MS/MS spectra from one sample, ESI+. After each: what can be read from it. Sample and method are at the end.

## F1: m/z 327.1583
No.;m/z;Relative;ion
1;107.086;9;C8H11+
2;114.092;21;
3;121.065;7;C8H9O+
4;125.096;8;C8H13O+
5;131.049;15;C9H7O+
6;133.065;40;C9H9O+
7;135.080;11;C9H11O+
8;137.060;100;C8H9O2+
9;138.063;11;
10;151.075;16;C9H11O2+
11;163.075;73;C10H11O2+
12;164.079;10;
13;295.133;14;C19H19O3+ (CH4O lost)
14;327.155;9;
Interpretation: Ion formula C20H23O4+; adduct and structure open. Estimated probability 1.00. Elutes at 2.9 min.

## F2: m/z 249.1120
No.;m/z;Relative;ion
1;89.060;35;
2;105.034;15;C7H5O+
3;129.070;7;C10H9+
4;131.086;13;C10H11+
5;133.086;9;
6;145.101;6;C11H13+
7;159.080;24;C11H11O+ (C3H6O3 lost)
8;161.096;8;C11H13O+ (C3H4O3 lost)
9;187.075;19;C12H11O2+ (C2H6O2 lost)
10;189.091;12;C12H13O2+ (C2H4O2 lost)
11;204.078;11;C12H12O3+•
12;230.070;12;
13;231.102;9;C14H15O3+ (H2O lost)
14;249.112;100;precursor
Interpretation: Ion formula C14H17O4+; adduct and structure open. Estimated probability 0.99. Elutes at 3.0 min.

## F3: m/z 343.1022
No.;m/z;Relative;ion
1;81.034;6;C5H5O+
2;85.029;4;C4H5O2+
3;95.050;3;
4;99.044;3;
5;109.029;3;
6;133.065;3;
7;137.060;14;C8H9O2+
8;140.047;6;
9;155.070;7;C8H11O3+
10;163.075;8;C10H11O2+
11;181.049;100;C9H9O4+
12;182.053;13;
13;199.060;4;
14;325.092;5;C15H17O8+ (H2O lost)
Interpretation: Ion formula C15H19O9+; adduct and structure open. Estimated probability 1.00. Elutes at 3.0 min.

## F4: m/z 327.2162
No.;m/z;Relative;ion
1;81.070;37;C6H9+
2;85.065;32;C5H9O+
3;93.070;67;C7H9+
4;95.050;47;C6H7O+
5;95.086;35;C7H11+
6;99.044;65;C5H7O2+
7;107.086;100;C8H11+
8;109.065;71;C7H9O+
9;114.092;51;
10;123.081;36;C8H11O+
11;125.096;94;C8H13O+
12;133.065;39;C9H9O+
13;137.060;91;C8H9O2+
14;163.075;67;C10H11O2+
Interpretation: Ion C18H31O5+, likely [M+H]+ of C18H30O5; structure open. Estimated probability 0.95. Elutes at 3.0 min.

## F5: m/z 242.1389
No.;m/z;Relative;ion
1;81.070;5;C6H9+
2;84.045;4;C4H6NO+
3;95.086;6;C7H11+
4;111.081;4;C7H11O+
5;123.081;4;C8H11O+
6;123.117;7;C9H15+
7;125.096;5;C8H13O+
8;130.050;5;C5H8NO3+
9;168.138;23;C10H18NO+ (C2H2O3 lost)
10;196.133;100;C11H18NO2+ (CH2O2 lost)
11;197.136;16;
12;207.138;7;
13;225.148;5;
14;242.139;21;precursor
Interpretation: Ion C12H20NO4+, likely [M+H]+ of C12H19NO4; structure open. Estimated probability 0.80. Elutes at 3.0 min.
Possible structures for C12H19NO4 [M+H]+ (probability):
0.07 CCC(C)(C)C(=O)C(=O)N1CCCC1C(=O)O
0.04 CCCCCCC(=O)N1C(=O)CCC1C(=O)O (in silico)
0.89 not listed

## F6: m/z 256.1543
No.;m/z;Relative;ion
1;81.071;64;C6H9+
2;85.065;54;C5H9O+
3;93.070;51;C7H9+
4;95.050;58;C6H7O+
5;95.086;82;C7H11+
6;99.045;57;C5H7O2+
7;107.086;53;C8H11+
8;111.081;50;C7H11O+
9;123.081;50;C8H11O+
10;133.101;60;C10H13+
11;151.112;66;C10H15O+
12;179.107;65;C11H15O2+ (C2H7NO2 lost)
13;221.117;100;C13H17O3+ (H2O + NH3 lost)
14;239.131;69;
Interpretation: Ion formula C13H22NO4+; adduct and structure open. Estimated probability 0.93. Elutes at 3.0 min.

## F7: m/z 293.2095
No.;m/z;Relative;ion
1;89.060;100;
2;93.070;47;C7H9+
3;95.086;57;C7H11+
4;99.044;66;C5H7O2+
5;107.086;57;C8H11+
6;109.065;41;C7H9O+
7;109.101;38;C8H13+
8;123.081;67;C8H11O+
9;125.096;46;C8H13O+
10;127.112;37;C8H15O+
11;133.086;37;
12;135.080;39;C9H11O+
13;149.096;35;C10H13O+
14;167.143;39;C11H19O+
Interpretation: Ion formula C18H29O3+; adduct and structure open. Estimated probability 1.00. Elutes at 3.1 min.

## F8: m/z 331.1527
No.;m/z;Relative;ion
1;99.044;22;C5H7O2+
2;137.060;93;C8H9O2+
3;149.060;23;C9H9O2+
4;151.075;100;C9H11O2+
5;163.075;29;C10H11O2+
6;167.072;37;
7;189.091;41;C12H13O2+
8;195.081;19;C14H11O+
9;227.107;37;C15H15O2+
10;253.122;19;C17H17O2+ (C2H6O3 lost)
11;255.101;36;C16H15O3+ (C3H8O2 lost)
12;285.112;21;C17H17O4+ (C2H6O lost)
13;287.127;36;C17H19O4+ (C2H4O lost)
14;331.157;32;precursor
Interpretation: Ion C19H23O5+, likely [M+H]+ of C19H22O5; structure open. Estimated probability 0.93. Elutes at 3.1 min.

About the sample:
Listed for the study as a whole: Homo sapiens, environmental samples
Acquired on: Orbitrap (Q-Exactive)
Study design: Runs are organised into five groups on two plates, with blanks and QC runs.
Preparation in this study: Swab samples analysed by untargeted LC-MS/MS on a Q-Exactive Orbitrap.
Material: swab
